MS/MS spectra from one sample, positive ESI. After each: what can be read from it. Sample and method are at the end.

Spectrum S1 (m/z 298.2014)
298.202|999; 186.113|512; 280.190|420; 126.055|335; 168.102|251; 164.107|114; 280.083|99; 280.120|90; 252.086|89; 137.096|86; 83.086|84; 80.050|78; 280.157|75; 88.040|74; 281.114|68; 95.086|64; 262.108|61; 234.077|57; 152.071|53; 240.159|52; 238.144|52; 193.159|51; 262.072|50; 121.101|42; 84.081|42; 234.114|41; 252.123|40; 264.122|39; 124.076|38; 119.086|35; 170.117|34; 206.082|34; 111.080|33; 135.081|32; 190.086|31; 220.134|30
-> Fragments: 280.190 C16H26NO3+, 186.113 C9H16NO3+, 126.055 C6H8NO2+. The ion is C16H28NO4+. RT 129 s.

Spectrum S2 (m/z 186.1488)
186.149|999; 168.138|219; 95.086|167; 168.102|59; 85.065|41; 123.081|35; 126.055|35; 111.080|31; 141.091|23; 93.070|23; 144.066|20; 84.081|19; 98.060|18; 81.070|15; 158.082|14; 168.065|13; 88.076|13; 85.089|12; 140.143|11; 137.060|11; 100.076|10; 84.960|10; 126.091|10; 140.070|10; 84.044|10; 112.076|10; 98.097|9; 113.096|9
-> Fragment formulas: 168.138 C10H18NO+, 141.091 C8H13O2+, 123.081 C8H11O+, 111.080 C7H11O+, 95.086 C7H11+, 85.065 C5H9O+. The ion is C10H20NO2+. RT 148 s.

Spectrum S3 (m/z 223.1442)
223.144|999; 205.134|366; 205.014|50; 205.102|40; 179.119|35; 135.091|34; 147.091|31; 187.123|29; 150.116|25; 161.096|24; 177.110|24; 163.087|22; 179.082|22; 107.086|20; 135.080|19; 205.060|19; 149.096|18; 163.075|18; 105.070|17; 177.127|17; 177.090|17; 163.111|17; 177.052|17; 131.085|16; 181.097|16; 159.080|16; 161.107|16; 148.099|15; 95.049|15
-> The ion is C12H19N2O2+. RT 157 s.

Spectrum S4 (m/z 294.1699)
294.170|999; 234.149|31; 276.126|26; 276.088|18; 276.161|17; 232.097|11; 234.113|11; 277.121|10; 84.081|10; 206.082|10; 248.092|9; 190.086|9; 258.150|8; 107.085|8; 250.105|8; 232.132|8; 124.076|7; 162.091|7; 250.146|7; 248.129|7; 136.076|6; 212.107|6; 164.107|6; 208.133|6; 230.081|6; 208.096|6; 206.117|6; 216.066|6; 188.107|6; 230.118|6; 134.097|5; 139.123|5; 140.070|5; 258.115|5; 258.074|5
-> The ion is C16H24NO4+. RT 117 s.

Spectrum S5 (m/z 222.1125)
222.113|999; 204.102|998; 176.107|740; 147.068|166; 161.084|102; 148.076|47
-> Main product ions: 204.102 C12H14NO2+, 176.107 C11H14NO+, 148.076 C9H10NO+. Likely formula C12H15NO3 ([M+H]+, ion C12H16NO3+). RT 151 s.

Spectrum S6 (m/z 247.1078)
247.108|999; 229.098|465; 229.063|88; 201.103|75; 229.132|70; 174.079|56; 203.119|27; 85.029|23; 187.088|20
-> Main product ions: 229.098 C13H13N2O2+, 203.119 C12H15N2O+, 201.103 C12H13N2O+, 85.029 C4H5O2+. The ion is C13H15N2O3+. RT 146 s.

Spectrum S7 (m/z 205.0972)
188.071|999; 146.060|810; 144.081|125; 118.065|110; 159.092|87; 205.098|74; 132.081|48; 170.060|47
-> Losses: H3N (ammonia) to 188.071. [M+H]+, C11H12N2O2, NC(Cc1c[nH]c2ccccc12)C(=O)O, Tryptophan [level 2] The spectrum does not separate it from O=C(O)CNCc1c[nH]c2ccccc12. RT 157 s.

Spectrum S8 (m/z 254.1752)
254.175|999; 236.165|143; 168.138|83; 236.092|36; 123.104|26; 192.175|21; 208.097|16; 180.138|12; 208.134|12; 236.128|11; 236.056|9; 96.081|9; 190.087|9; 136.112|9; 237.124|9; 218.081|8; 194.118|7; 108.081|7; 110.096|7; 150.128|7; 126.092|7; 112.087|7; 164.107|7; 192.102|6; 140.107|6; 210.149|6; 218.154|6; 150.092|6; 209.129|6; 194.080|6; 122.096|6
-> Peaks explained: 236.165 C14H22NO2+, 208.134 C12H18NO2+, 192.175 C13H22N+, 180.138 C11H18NO+, 168.138 C10H18NO+, 96.081 C6H10N+. The ion is C14H24NO3+. RT 130 s.

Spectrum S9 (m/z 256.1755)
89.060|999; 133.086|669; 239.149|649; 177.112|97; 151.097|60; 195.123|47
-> Fragment formulas: 239.149 C10H23O6+, 133.086 C6H13O3+, 89.060 C4H9O2+. Best structure, with high confidence: pentaethylene glycol, OCCOCCOCCOCCOCCO (C10H22O6, [M+NH4]+). RT 147 s.
Possible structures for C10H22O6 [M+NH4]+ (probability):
pentaethylene glycol, OCCOCCOCCOCCOCCO, p=0.91
not listed, p=0.09

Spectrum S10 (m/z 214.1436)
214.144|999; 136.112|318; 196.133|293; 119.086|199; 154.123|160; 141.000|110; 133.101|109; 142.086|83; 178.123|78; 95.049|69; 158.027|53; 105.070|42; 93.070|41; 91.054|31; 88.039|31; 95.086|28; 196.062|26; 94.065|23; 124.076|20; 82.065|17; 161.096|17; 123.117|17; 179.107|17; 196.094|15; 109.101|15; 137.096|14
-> Assigned ions: 196.133 C11H18NO2+, 154.123 C9H16NO+, 136.112 C9H14N+, 119.086 C9H11+. The ion is C11H20NO3+. RT 141 s.

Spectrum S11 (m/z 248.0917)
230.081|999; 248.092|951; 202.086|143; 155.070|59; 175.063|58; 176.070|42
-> Fragment formulas: 230.081 C13H12NO3+, 202.086 C12H12NO2+, 176.070 C10H10NO2+, 155.070 C8H11O3+. The ion is C13H14NO4+. RT 153 s.

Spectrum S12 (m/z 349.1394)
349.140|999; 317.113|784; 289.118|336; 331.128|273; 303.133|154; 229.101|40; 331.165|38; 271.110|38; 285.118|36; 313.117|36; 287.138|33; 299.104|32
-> Fragments: 317.113 C16H17N2O5+, 289.118 C15H17N2O4+. Likely formula C17H20N2O6 ([M+H]+, ion C17H21N2O6+). RT 154 s.

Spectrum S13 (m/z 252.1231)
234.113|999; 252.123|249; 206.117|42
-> Main product ions: 234.113 C13H16NO3+, 206.117 C12H16NO2+. Likely formula C13H17NO4 ([M+H]+, ion C13H18NO4+). RT 137 s.

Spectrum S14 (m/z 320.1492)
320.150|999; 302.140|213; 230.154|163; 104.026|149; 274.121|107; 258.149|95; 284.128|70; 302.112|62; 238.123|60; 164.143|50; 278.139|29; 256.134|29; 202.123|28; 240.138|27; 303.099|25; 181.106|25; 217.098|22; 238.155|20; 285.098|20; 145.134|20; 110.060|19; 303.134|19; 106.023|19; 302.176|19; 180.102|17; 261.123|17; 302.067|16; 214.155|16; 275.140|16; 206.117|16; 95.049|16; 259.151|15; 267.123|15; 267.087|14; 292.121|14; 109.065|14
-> Peaks explained: 302.140 C17H20NO4+, 284.128 C17H18NO3+, 258.149 C16H20NO2+, 230.154 C15H20NO+. Likely formula C17H21NO5 ([M+H]+, ion C17H22NO5+). RT 133 s.

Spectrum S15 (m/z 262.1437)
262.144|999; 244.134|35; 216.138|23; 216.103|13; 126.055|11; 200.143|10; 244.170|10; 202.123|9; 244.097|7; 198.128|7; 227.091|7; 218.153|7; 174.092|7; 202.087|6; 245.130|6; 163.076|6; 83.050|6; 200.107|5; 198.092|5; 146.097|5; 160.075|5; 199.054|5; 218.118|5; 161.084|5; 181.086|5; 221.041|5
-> Assigned ions: 244.134 C15H18NO2+, 216.138 C14H18NO+, 126.055 C6H8NO2+. The ion is C15H20NO3+. RT 132 s.

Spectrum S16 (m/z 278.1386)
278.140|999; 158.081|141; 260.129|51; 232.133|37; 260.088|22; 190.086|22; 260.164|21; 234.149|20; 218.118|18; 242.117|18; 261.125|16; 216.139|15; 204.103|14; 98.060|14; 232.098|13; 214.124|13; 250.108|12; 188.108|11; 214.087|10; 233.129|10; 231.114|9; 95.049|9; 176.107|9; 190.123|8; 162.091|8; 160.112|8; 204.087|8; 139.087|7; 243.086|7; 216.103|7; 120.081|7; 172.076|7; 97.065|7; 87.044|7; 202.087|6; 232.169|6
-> Fragment formulas: 260.129 C15H18NO3+, 232.133 C14H18NO2+, 190.086 C11H12NO2+, 158.081 C7H12NO3+. The ion is C15H20NO4+. RT 147 s.

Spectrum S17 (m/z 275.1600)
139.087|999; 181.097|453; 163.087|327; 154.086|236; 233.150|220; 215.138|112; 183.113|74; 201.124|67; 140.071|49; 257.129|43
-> Fragment formulas: 233.150 C10H21N2O4+, 215.138 C10H19N2O3+, 181.097 C9H13N2O2+, 163.087 C9H11N2O+, 154.086 C8H12NO2+, 139.087 C7H11N2O+. The ion is C12H23N2O5+. RT 110 s.

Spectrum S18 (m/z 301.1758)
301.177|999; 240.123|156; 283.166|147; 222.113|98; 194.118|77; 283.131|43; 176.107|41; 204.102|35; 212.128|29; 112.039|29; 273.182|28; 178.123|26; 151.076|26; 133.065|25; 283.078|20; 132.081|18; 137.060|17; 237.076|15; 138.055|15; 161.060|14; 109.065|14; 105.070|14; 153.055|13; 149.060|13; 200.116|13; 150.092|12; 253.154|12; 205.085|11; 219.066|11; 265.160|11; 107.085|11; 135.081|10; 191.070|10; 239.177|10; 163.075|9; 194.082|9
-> Peaks explained: 283.166 C14H23N2O4+, 240.123 C12H18NO4+. The ion is C14H25N2O5+. RT 121 s.

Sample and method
Source given for the study: environmental samples
Mass spectrometer: Q Exactive
Extract: solid phase extraction (PPL), methanol
Material: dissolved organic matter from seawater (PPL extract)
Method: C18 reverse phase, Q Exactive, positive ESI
Dataset: Lab ETNP 2017 and 2018
Keywords: DOM, marine metabolomes
